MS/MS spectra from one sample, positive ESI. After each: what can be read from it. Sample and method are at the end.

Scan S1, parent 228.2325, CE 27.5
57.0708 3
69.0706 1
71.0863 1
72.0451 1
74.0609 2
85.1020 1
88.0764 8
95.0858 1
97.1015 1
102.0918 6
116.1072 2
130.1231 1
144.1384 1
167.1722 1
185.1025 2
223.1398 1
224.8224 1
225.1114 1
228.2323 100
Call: [M+H]+ of C14H29NO: Tetradecanamide, CCCCCCCCCCCCCC(N)=O, or an isomer much like it. (p = 0.91).
Peaks: m/z 57.0708 C4H9+; m/z 69.0706 C5H9+; m/z 71.0863 C5H11+; m/z 72.0451 C3H6NO+; m/z 74.0609 C3H8NO+; m/z 85.1020 C6H13+; m/z 88.0764 C4H10NO+; m/z 95.0858 C7H11+; m/z 97.1015 C7H13+; m/z 102.0918 C5H12NO+; m/z 116.1072 C6H14NO+; m/z 130.1231 C7H16NO+; m/z 144.1384 C8H18NO+; m/z 228.2323 precursor
Candidates for C14H29NO [M+H]+, with the chance of each: Tetradecanamide, CCCCCCCCCCCCCC(N)=O (0.91); something else (0.09)

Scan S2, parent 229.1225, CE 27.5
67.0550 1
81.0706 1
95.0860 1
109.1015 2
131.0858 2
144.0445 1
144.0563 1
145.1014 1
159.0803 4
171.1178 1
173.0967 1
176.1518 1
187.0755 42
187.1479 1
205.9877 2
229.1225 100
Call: The ion is C15H17O2+. (p = 1.00).
Peaks: m/z 159.0803 C11H11O+; m/z 187.0755 C12H11O2+; m/z 229.1225 precursor

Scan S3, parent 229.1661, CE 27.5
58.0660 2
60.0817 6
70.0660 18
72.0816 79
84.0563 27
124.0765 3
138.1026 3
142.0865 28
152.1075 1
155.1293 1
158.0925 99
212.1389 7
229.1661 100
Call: The ion is C10H21N4O2+. (p = 0.99).
Peaks: m/z 60.0817 C3H10N+; m/z 70.0660 C4H8N+; m/z 72.0816 C4H10N+; m/z 84.0563 C3H6N3+; m/z 142.0865 C7H12NO2+; m/z 158.0925 C6H12N3O2+; m/z 212.1389 C10H18N3O2+; m/z 229.1661 precursor

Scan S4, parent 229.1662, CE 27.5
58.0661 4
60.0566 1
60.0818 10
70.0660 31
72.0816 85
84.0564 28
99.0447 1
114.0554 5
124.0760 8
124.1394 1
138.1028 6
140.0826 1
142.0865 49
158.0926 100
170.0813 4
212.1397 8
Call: The ion is C10H21N4O2+. (p = 0.99).
Peaks: m/z 58.0661 C3H8N+; m/z 60.0818 C3H10N+; m/z 70.0660 C4H8N+; m/z 72.0816 C4H10N+; m/z 84.0564 C3H6N3+; m/z 114.0554 C5H8NO2+; m/z 124.0760 C7H10NO+; m/z 138.1028 C7H12N3+; m/z 142.0865 C7H12NO2+; m/z 158.0926 C6H12N3O2+; m/z 212.1397 C10H18N3O2+

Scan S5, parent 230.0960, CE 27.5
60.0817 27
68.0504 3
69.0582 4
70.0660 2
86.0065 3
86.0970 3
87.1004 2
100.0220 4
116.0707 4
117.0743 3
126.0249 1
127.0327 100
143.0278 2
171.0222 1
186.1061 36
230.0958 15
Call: Neutral formula C9H15N3O2S ([M+H]+); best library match Ergothioneine, SMILES C[N+](C)(C)C(Cc1cnc([S-])[nH]1)C(=O)O. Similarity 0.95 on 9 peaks.
Peaks: m/z 60.0817 C3H10N+ protonated trimethylamine; m/z 68.0504 C4H6N+; m/z 86.0065 C3H4NS+; m/z 100.0220 C4H6NS+; m/z 127.0327 C5H7N2S+; m/z 143.0278 C5H7N2OS+; m/z 171.0222 C6H7N2O2S+; m/z 186.1061 C8H16N3S+; m/z 230.0958 precursor

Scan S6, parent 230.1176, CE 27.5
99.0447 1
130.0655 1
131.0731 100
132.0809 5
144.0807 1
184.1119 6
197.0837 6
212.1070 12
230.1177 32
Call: Likely formula C14H15NO2 ([M+H]+, ion C14H16NO2+). Likely class: Indoles and derivatives. (p = 0.97).
Peaks: m/z 131.0731 C9H9N+•; m/z 132.0809 C9H10N+; m/z 184.1119 C13H14N+; m/z 212.1070 C14H14NO+; m/z 230.1177 precursor

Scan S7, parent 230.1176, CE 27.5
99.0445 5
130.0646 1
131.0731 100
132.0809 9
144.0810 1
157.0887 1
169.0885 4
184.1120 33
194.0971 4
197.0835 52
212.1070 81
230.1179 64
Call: Likely formula C14H15NO2 ([M+H]+, ion C14H16NO2+). (p = 0.97).
Peaks: m/z 99.0445 C5H7O2+; m/z 131.0731 C9H9N+•; m/z 132.0809 C9H10N+; m/z 184.1120 C13H14N+; m/z 197.0835 C13H11NO+•; m/z 212.1070 C14H14NO+; m/z 230.1179 precursor

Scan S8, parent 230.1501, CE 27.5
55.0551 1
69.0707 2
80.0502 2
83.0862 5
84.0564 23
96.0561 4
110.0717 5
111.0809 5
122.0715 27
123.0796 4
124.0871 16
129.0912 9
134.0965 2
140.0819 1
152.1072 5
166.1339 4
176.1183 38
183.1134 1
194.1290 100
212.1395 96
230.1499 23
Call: Likely formula C10H19N3O3 ([M+H]+, ion C10H20N3O3+). (p = 0.86).
Peaks: m/z 83.0862 C6H11+; m/z 84.0564 C3H6N3+; m/z 110.0717 C5H8N3+; m/z 111.0809 C7H11O+; m/z 122.0715 C6H8N3+; m/z 124.0871 C6H10N3+; m/z 129.0912 C7H13O2+; m/z 152.1072 C9H14NO+; m/z 166.1339 C9H16N3+; m/z 176.1183 C10H14N3+; m/z 194.1290 C10H16N3O+; m/z 212.1395 C10H18N3O2+; m/z 230.1499 precursor

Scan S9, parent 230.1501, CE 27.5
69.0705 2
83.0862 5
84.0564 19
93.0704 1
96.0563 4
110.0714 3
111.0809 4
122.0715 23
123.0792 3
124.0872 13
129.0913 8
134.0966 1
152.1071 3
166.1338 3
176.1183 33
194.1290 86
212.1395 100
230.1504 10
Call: Likely formula C10H19N3O3 ([M+H]+, ion C10H20N3O3+). (p = 0.86).
Peaks: m/z 83.0862 C6H11+; m/z 84.0564 C3H6N3+; m/z 111.0809 C7H11O+; m/z 122.0715 C6H8N3+; m/z 124.0872 C6H10N3+; m/z 129.0913 C7H13O2+; m/z 176.1183 C10H14N3+; m/z 194.1290 C10H16N3O+; m/z 212.1395 C10H18N3O2+; m/z 230.1504 precursor

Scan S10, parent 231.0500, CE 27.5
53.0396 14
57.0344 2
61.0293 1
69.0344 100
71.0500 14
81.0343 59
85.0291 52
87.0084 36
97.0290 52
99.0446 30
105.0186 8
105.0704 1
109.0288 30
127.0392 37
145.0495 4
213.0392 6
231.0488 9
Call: The ion is C9H11O7+. (p = 0.99).
Peaks: m/z 53.0396 C4H5+; m/z 69.0344 C4H5O+; m/z 71.0500 C4H7O+; m/z 81.0343 C5H5O+; m/z 85.0291 C4H5O2+; m/z 87.0084 C3H3O3+; m/z 97.0290 C5H5O2+; m/z 99.0446 C5H7O2+; m/z 105.0186 C3H5O4+; m/z 109.0288 C6H5O2+; m/z 127.0392 C6H7O3+; m/z 213.0392 C9H9O6+; m/z 231.0488 precursor
Candidates, with the chance of each: O=C(O)CC(=O)OCC1OC(O)C(O)C(O)C1O as [M+H-2H2O]+ (0.44); O=C1CC(=O)OC2C(O)C(O)OC(CO1)C2O as [M+H-H2O]+ (0.05); something else (0.51)

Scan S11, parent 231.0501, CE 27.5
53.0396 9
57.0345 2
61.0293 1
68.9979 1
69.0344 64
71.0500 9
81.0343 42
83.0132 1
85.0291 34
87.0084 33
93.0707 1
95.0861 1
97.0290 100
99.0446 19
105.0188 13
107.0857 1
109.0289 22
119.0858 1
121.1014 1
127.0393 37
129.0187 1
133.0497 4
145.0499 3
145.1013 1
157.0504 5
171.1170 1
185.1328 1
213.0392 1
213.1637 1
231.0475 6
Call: The ion is C9H11O7+. (p = 0.99).
Peaks: m/z 53.0396 C4H5+; m/z 69.0344 C4H5O+; m/z 71.0500 C4H7O+; m/z 81.0343 C5H5O+; m/z 85.0291 C4H5O2+; m/z 87.0084 C3H3O3+; m/z 97.0290 C5H5O2+; m/z 99.0446 C5H7O2+; m/z 105.0188 C3H5O4+; m/z 109.0289 C6H5O2+; m/z 127.0393 C6H7O3+; m/z 157.0504 C7H9O4+
Candidates, with the chance of each: O=C(O)CC(=O)OCC1OC(O)C(O)C(O)C1O as [M+H-2H2O]+ (0.23); O=C(O)CC(=O)OC1C(O)C(O)OC(CO)C1O as [M+H-2H2O]+ (0.07); O=C1CC(=O)OC2C(O)C(O)OC(CO1)C2O as [M+H-H2O]+ (0.05); something else (0.65)

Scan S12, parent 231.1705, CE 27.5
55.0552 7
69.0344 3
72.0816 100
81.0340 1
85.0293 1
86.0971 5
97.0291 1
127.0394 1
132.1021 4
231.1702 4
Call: Likely formula C11H22N2O3 ([M+H]+, ion C11H23N2O3+). (p = 1.00).
Peaks: m/z 55.0552 C4H7+; m/z 72.0816 C4H10N+; m/z 86.0971 C5H12N+; m/z 132.1021 C6H14NO2+; m/z 231.1702 precursor
Candidates for C11H22N2O3 [M+H]+, with the chance of each: Valylleucine, CC(C)CC(NC(=O)C(N)C(C)C)C(=O)O (0.08); ValylIsoleucine, CCC(C)C(NC(=O)C(N)C(C)C)C(=O)O (0.05); something else (0.87)

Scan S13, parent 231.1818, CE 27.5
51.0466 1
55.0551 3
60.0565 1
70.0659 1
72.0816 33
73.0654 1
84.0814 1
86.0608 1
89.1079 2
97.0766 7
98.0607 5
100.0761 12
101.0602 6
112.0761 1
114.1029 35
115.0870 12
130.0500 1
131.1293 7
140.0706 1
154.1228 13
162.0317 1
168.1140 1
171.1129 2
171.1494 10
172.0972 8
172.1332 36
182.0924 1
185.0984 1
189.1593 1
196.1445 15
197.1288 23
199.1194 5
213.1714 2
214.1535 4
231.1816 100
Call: Likely formula C10H22N4O2 ([M+H]+, ion C10H23N4O2+). (p = 0.91).
Peaks: m/z 55.0551 C4H7+; m/z 72.0816 C4H10N+; m/z 89.1079 C4H13N2+; m/z 97.0766 C5H9N2+; m/z 98.0607 C5H8NO+; m/z 100.0761 C5H10NO+; m/z 101.0602 C5H9O2+; m/z 114.1029 C5H12N3+; m/z 115.0870 C5H11N2O+; m/z 131.1293 C5H15N4+; m/z 154.1228 C9H16NO+; m/z 171.1129 C8H15N2O2+; m/z 171.1494 C9H19N2O+; m/z 172.1332 C9H18NO2+; m/z 196.1445 C10H18N3O+; m/z 213.1714 C10H21N4O+; m/z 231.1816 precursor

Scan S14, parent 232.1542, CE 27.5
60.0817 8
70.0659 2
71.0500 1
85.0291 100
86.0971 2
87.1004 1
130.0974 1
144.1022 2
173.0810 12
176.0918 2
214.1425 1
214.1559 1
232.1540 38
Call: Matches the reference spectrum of CAR 4:0: C11H22NO4, ion [M]+. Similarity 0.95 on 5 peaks.
Peaks: m/z 60.0817 C3H10N+; m/z 71.0500 C4H7O+; m/z 85.0291 C4H5O2+; m/z 144.1022 C7H14NO2+; m/z 173.0810 C8H13O4+; m/z 232.1540 precursor

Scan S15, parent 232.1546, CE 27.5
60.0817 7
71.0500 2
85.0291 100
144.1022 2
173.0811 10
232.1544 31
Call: CAR 4:0, C11H22NO4, [M]+ (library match). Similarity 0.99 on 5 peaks.
Peaks: m/z 60.0817 C3H10N+; m/z 71.0500 C4H7O+; m/z 85.0291 C4H5O2+; m/z 144.1022 C7H14NO2+; m/z 173.0811 C8H13O4+; m/z 232.1544 precursor

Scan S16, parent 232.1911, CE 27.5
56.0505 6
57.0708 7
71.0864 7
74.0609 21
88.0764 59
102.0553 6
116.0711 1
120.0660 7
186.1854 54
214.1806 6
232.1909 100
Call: Likely formula C12H25NO3 ([M+H]+, ion C12H26NO3+). Likely class: Carboxylic acids and derivatives. (p = 0.99).
Peaks: m/z 56.0505 C3H6N+; m/z 57.0708 C4H9+; m/z 71.0864 C5H11+; m/z 74.0609 C3H8NO+; m/z 88.0764 C4H10NO+; m/z 102.0553 C4H8NO2+; m/z 120.0660 C4H10NO3+; m/z 186.1854 C11H24NO+; m/z 214.1806 C12H24NO2+; m/z 232.1909 precursor
Candidates for C12H25NO3 [M+H]+, with the chance of each: CCCCCCCCN(CCO)CC(=O)O (in silico) (0.15); something else (0.85)

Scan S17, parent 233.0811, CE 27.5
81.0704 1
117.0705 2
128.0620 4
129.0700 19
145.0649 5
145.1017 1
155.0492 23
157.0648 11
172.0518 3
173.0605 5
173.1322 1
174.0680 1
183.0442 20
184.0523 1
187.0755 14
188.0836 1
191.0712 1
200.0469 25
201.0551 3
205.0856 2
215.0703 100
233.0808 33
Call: The ion is C13H13O4+. (p = 1.00).
Peaks: m/z 129.0700 C10H9+; m/z 145.0649 C10H9O+; m/z 155.0492 C11H7O+; m/z 157.0648 C11H9O+; m/z 173.0605 C11H9O2+; m/z 183.0442 C12H7O2+; m/z 187.0755 C12H11O2+; m/z 200.0469 C12H8O3+•; m/z 215.0703 C13H11O3+; m/z 233.0808 precursor

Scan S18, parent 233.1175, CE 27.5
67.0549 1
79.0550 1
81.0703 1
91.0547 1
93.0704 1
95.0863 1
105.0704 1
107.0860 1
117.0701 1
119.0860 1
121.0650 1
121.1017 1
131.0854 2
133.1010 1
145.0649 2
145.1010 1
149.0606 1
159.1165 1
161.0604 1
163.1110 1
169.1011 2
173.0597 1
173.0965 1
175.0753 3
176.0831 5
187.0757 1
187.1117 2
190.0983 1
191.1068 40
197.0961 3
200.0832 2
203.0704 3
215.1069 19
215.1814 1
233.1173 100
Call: Likely formula C14H16O3 ([M+H]+, ion C14H17O3+). (p = 0.95).
Peaks: m/z 131.0854 C10H11+; m/z 145.0649 C10H9O+; m/z 169.1011 C13H13+; m/z 175.0753 C11H11O2+; m/z 176.0831 C11H12O2+•; m/z 187.1117 C13H15O+; m/z 191.1068 C12H15O2+; m/z 197.0961 C14H13O+; m/z 203.0704 C12H11O3+; m/z 215.1069 C14H15O2+; m/z 233.1173 precursor
Candidates for C14H16O3 [M+H]+, with the chance of each: Encecalin, COc1cc2c(cc1C(C)=O)C=CC(C)(C)O2 (0.11); 1-(7-hydroxy-2,2,5-trimethylchromen-6-yl)ethanone, CC(=O)c1c(O)cc2c(c1C)C=CC(C)(C)O2 (0.06); something else (0.83)

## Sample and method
Organism listed for the study: Selaginella moellendorffii
Instrument: Q Exactive
Title: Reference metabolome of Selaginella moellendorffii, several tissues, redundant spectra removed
